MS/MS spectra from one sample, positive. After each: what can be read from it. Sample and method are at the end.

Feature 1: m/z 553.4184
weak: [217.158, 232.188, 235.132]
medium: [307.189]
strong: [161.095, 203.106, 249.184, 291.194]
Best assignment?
No confident match or formula. Retention 11.1 min.

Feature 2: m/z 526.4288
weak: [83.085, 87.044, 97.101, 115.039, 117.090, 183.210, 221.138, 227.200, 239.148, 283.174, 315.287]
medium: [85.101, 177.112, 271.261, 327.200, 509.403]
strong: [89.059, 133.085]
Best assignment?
Ion C27H60NO8+, likely [M+NH4]+ of C27H56O8; structure open. Likely class: Organooxygen compounds. Retention 11.1 min.
Peak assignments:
- m/z 85.101 C6H13+
- m/z 87.044 C4H7O2+
- m/z 117.090 C6H13O2+
- m/z 227.200 C14H27O2+
- m/z 271.261 C17H35O2+
- m/z 327.200 C14H31O8+
- m/z 509.403 C27H57O8+
Structure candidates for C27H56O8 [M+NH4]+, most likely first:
- CCCCCCCCCCCCCOCCOCCOCCOCCOCCOCCOCCO 0.19
- CCCCCCCCCCCC(C)OCCOCCOCCOCCOCCOCCOCCO (in silico) 0.10
- something else 0.71

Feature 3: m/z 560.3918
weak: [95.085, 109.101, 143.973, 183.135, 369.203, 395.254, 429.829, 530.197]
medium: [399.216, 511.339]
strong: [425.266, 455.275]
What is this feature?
Unassigned. Retention 11.1 min.

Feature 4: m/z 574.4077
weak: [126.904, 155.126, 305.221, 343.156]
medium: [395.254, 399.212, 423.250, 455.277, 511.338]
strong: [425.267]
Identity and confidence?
Not annotated. Retention 11.1 min.

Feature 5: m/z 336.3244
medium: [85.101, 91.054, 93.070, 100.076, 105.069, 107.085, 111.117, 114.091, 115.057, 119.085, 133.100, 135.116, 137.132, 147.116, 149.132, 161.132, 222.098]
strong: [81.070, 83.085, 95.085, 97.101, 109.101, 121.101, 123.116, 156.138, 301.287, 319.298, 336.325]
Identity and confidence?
Composition C22H42NO+; not identified further. Retention 11.1 min.
Peak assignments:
- m/z 81.070 C6H9+
- m/z 83.085 C6H11+
- m/z 85.101 C6H13+
- m/z 91.054 C7H7+
- m/z 93.070 C7H9+
- m/z 95.085 C7H11+
- m/z 97.101 C7H13+
- m/z 100.076 C5H10NO+
- m/z 105.069 C8H9+
- m/z 107.085 C8H11+
- m/z 109.101 C8H13+
- m/z 111.117 C8H15+
- m/z 114.091 C6H12NO+
- m/z 119.085 C9H11+
- m/z 121.101 C9H13+
- m/z 123.116 C9H15+
- m/z 133.100 C10H13+
- m/z 135.116 C10H15+
- m/z 137.132 C10H17+
- m/z 147.116 C11H15+
- m/z 149.132 C11H17+
- m/z 156.138 C9H18NO+
- m/z 161.132 C12H17+
- m/z 301.287 C22H37+
- m/z 319.298 C22H39O+
- m/z 336.325 C22H42NO+ precursor

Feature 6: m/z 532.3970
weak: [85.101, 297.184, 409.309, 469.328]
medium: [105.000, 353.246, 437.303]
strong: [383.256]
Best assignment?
Unassigned. Retention 11.2 min.

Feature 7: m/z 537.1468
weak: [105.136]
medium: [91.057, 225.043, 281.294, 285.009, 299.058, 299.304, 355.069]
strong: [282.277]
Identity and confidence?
Unassigned. Retention 11.2 min.

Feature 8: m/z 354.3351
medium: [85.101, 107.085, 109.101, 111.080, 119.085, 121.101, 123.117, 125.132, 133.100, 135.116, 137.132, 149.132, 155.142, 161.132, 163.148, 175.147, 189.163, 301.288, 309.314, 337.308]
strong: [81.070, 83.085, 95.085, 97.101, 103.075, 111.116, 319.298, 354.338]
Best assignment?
Composition C22H44NO2+; not identified further. Retention 11.2 min.
Peak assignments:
- m/z 81.070 C6H9+
- m/z 83.085 C6H11+
- m/z 85.101 C6H13+
- m/z 95.085 C7H11+
- m/z 97.101 C7H13+
- m/z 103.075 C5H11O2+
- m/z 107.085 C8H11+
- m/z 109.101 C8H13+
- m/z 111.080 C7H11O+
- m/z 111.116 C8H15+
- m/z 119.085 C9H11+
- m/z 121.101 C9H13+
- m/z 123.117 C9H15+
- m/z 125.132 C9H17+
- m/z 133.100 C10H13+
- m/z 135.116 C10H15+
- m/z 137.132 C10H17+
- m/z 149.132 C11H17+
- m/z 155.142 C10H19O+
- m/z 161.132 C12H17+
- m/z 163.148 C12H19+
- m/z 175.147 C13H19+
- m/z 189.163 C14H21+
- m/z 301.288 C22H37+
- m/z 309.314 C21H41O+
- m/z 319.298 C22H39O+
- m/z 337.308 C22H41O2+
- m/z 354.338 C22H44NO2+ precursor

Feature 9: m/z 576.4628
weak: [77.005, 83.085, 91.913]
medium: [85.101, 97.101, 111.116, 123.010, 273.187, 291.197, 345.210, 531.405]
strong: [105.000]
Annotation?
Composition C32H66NO5S+; not identified further. Retention 11.2 min.
Peak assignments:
- m/z 85.101 C6H13+
- m/z 97.101 C7H13+
- m/z 105.000 C3H5O2S+
- m/z 111.116 C8H15+
- m/z 123.010 C3H7O3S+
- m/z 273.187 C15H29O2S+
- m/z 291.197 C15H31O3S+
- m/z 531.405 C30H59O5S+

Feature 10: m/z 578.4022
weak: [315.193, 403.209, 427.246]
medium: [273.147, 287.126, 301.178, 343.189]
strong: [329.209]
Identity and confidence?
Unassigned. Retention 11.3 min.

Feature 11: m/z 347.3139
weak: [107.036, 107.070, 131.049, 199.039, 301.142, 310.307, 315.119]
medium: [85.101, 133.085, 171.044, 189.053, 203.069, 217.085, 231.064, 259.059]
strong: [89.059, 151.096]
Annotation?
Ion C20H43O4+, likely [M+H]+ of C20H42O4; structure open. Likely class: Organooxygen compounds. Retention 11.3 min.
Peak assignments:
- m/z 85.101 C6H13+
- m/z 107.070 C4H11O3+
- m/z 151.096 C6H15O4+
Structure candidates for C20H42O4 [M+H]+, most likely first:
- 2-[2-(2-tetradecoxyethoxy)ethoxy]ethanol, CCCCCCCCCCCCCCOCCOCCOCCO 0.46
- 2-[2-(2-tetradecan-2-yloxyethoxy)ethoxy]ethanol, CCCCCCCCCCCCC(C)OCCOCCOCCO 0.03
- 2-[2-(2-tetradecan-7-yloxyethoxy)ethoxy]ethanol, CCCCCCCC(CCCCCC)OCCOCCOCCO 0.03
- something else 0.48

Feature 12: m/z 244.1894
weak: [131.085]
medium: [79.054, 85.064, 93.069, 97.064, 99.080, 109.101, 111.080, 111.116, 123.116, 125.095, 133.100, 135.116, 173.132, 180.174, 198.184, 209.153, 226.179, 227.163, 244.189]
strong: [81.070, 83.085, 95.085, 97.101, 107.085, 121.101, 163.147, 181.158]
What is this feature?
Composition C13H26NO3+; not identified further. Retention 11.4 min.
Peak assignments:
- m/z 79.054 C6H7+
- m/z 81.070 C6H9+
- m/z 83.085 C6H11+
- m/z 85.064 C5H9O+
- m/z 93.069 C7H9+
- m/z 95.085 C7H11+
- m/z 97.064 C6H9O+
- m/z 97.101 C7H13+
- m/z 99.080 C6H11O+
- m/z 107.085 C8H11+
- m/z 109.101 C8H13+
- m/z 111.080 C7H11O+
- m/z 111.116 C8H15+
- m/z 121.101 C9H13+
- m/z 123.116 C9H15+
- m/z 125.095 C8H13O+
- m/z 131.085 C10H11+
- m/z 133.100 C10H13+
- m/z 135.116 C10H15+
- m/z 163.147 C12H19+
- m/z 173.132 C13H17+
- m/z 180.174 C12H22N+
- m/z 181.158 C12H21O+
- m/z 198.184 C12H24NO+
- m/z 209.153 C13H21O2+
- m/z 226.179 C13H24NO2+
- m/z 227.163 C13H23O3+
- m/z 244.189 C13H26NO3+ precursor

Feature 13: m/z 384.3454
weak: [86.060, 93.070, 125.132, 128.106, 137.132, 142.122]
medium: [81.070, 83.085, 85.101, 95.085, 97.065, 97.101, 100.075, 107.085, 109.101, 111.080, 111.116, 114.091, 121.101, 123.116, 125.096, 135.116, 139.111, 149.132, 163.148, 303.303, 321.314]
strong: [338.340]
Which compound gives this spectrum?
Ion C23H46NO3+, likely [M+H]+ of C23H45NO3; structure open. Retention 11.5 min.
Peak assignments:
- m/z 81.070 C6H9+
- m/z 83.085 C6H11+
- m/z 85.101 C6H13+
- m/z 93.070 C7H9+
- m/z 95.085 C7H11+
- m/z 97.065 C6H9O+
- m/z 97.101 C7H13+
- m/z 100.075 C5H10NO+
- m/z 107.085 C8H11+
- m/z 109.101 C8H13+
- m/z 111.080 C7H11O+
- m/z 111.116 C8H15+
- m/z 114.091 C6H12NO+
- m/z 121.101 C9H13+
- m/z 123.116 C9H15+
- m/z 125.096 C8H13O+
- m/z 125.132 C9H17+
- m/z 128.106 C7H14NO+
- m/z 135.116 C10H15+
- m/z 137.132 C10H17+
- m/z 139.111 C9H15O+
- m/z 149.132 C11H17+
- m/z 163.148 C12H19+
- m/z 303.303 C22H39+
- m/z 321.314 C22H41O+
- m/z 338.340 C22H44NO+
Structure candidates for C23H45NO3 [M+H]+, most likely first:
- 23-amino-23-oxotricosanoic acid, NC(=O)CCCCCCCCCCCCCCCCCCCCCC(=O)O 0.14
- something else 0.86

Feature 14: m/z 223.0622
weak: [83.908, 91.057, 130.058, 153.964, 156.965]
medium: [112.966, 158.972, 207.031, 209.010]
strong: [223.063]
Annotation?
Not annotated. Retention 11.5 min.

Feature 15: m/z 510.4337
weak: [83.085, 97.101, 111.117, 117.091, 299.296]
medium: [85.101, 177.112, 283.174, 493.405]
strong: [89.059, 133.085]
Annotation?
Ion C27H60NO7+, likely [M+NH4]+ of C27H56O7; structure open. Likely class: Organooxygen compounds. Retention 11.6 min.
Peak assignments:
- m/z 85.101 C6H13+
- m/z 283.174 C12H27O7+
Structure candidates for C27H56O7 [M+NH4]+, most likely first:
- CCCCCCCCCCCCCCCOCCOCCOCCOCCOCCOCCO 0.50
- something else 0.50

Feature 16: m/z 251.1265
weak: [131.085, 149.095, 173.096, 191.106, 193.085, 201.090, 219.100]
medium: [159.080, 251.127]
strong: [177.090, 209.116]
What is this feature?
Composition C14H19O4+; not identified further. Retention 11.6 min.
Peak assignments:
- m/z 159.080 C11H11O+
- m/z 177.090 C11H13O2+
- m/z 209.116 C12H17O3+
- m/z 251.127 C14H19O4+ precursor

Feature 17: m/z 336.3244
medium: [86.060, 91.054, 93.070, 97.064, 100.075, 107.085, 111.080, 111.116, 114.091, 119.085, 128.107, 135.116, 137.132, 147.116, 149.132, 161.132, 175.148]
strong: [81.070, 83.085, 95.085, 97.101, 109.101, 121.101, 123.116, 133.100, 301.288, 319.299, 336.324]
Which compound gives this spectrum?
Ion C22H42NO+, likely [M+H]+ of C22H41NO; structure open. Retention 11.8 min.
Peak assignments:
- m/z 81.070 C6H9+
- m/z 83.085 C6H11+
- m/z 86.060 C4H8NO+
- m/z 91.054 C7H7+
- m/z 93.070 C7H9+
- m/z 95.085 C7H11+
- m/z 97.064 C6H9O+
- m/z 97.101 C7H13+
- m/z 100.075 C5H10NO+
- m/z 107.085 C8H11+
- m/z 109.101 C8H13+
- m/z 111.080 C7H11O+
- m/z 111.116 C8H15+
- m/z 114.091 C6H12NO+
- m/z 119.085 C9H11+
- m/z 121.101 C9H13+
- m/z 123.116 C9H15+
- m/z 128.107 C7H14NO+
- m/z 133.100 C10H13+
- m/z 135.116 C10H15+
- m/z 137.132 C10H17+
- m/z 147.116 C11H15+
- m/z 149.132 C11H17+
- m/z 161.132 C12H17+
- m/z 175.148 C13H19+
- m/z 301.288 C22H37+
- m/z 319.299 C22H39O+
- m/z 336.324 C22H42NO+ precursor

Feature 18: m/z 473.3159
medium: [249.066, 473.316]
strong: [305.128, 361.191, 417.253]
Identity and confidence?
Ion C29H46O3P+, likely [M+H]+ of C29H45O3P; structure open. Likely class: Benzene and substituted derivatives. Retention 11.9 min.
Peak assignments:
- m/z 249.066 C13H14O3P+
- m/z 305.128 C17H22O3P+
- m/z 361.191 C21H30O3P+
- m/z 417.253 C25H38O3P+
- m/z 473.316 C29H46O3P+ precursor
Structure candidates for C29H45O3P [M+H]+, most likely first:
- CC(C)(C)c1ccc(OP(C)(=O)Oc2ccc(C(C)(C)C)cc2C(C)(C)C)c(C(C)(C)C)c1 0.25
- bis(2,4-ditert-butylphenyl) methyl phosphite, COP(Oc1ccc(C(C)(C)C)cc1C(C)(C)C)Oc1ccc(C(C)(C)C)cc1C(C)(C)C 0.14
- Cc1cc(C(C)(C)C)c(OP(O)Oc2ccc(C(C)(C)C)cc2C(C)(C)C)c(C(C)(C)C)c1 0.11
- something else 0.50

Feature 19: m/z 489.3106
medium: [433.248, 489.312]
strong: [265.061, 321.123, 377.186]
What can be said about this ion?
Ion C29H46O4P+, likely [M+H]+ of C29H45O4P; structure open. Likely class: Organic phosphoric acids and derivatives. Retention 11.9 min.
Peak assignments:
- m/z 265.061 C13H14O4P+
- m/z 321.123 C17H22O4P+
- m/z 377.186 C21H30O4P+
- m/z 433.248 C25H38O4P+
- m/z 489.312 C29H46O4P+ precursor
Structure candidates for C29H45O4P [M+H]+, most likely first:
- bis(2,4-ditert-butylphenyl) methyl phosphate, COP(=O)(Oc1ccc(C(C)(C)C)cc1C(C)(C)C)Oc1ccc(C(C)(C)C)cc1C(C)(C)C 0.30
- Cc1cc(C(C)(C)C)c(OP(=O)(O)Oc2ccc(C(C)(C)C)cc2C(C)(C)C)c(C(C)(C)C)c1 (in silico) 0.08
- something else 0.62

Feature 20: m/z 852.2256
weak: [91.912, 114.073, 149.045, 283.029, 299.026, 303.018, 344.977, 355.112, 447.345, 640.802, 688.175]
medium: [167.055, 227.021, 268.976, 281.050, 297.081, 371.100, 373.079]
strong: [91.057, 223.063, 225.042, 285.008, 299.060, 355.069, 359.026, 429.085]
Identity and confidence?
Not annotated. Retention 12.0 min.

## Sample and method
Source given for the study: environmental samples
Instrument: Q Exactive
Setting: Amazon rain-forest soil
Material: soil dissolved organic matter
Extract: solid phase extraction (PPL), methanol
Method: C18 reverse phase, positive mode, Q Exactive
Data set: Soil DOM
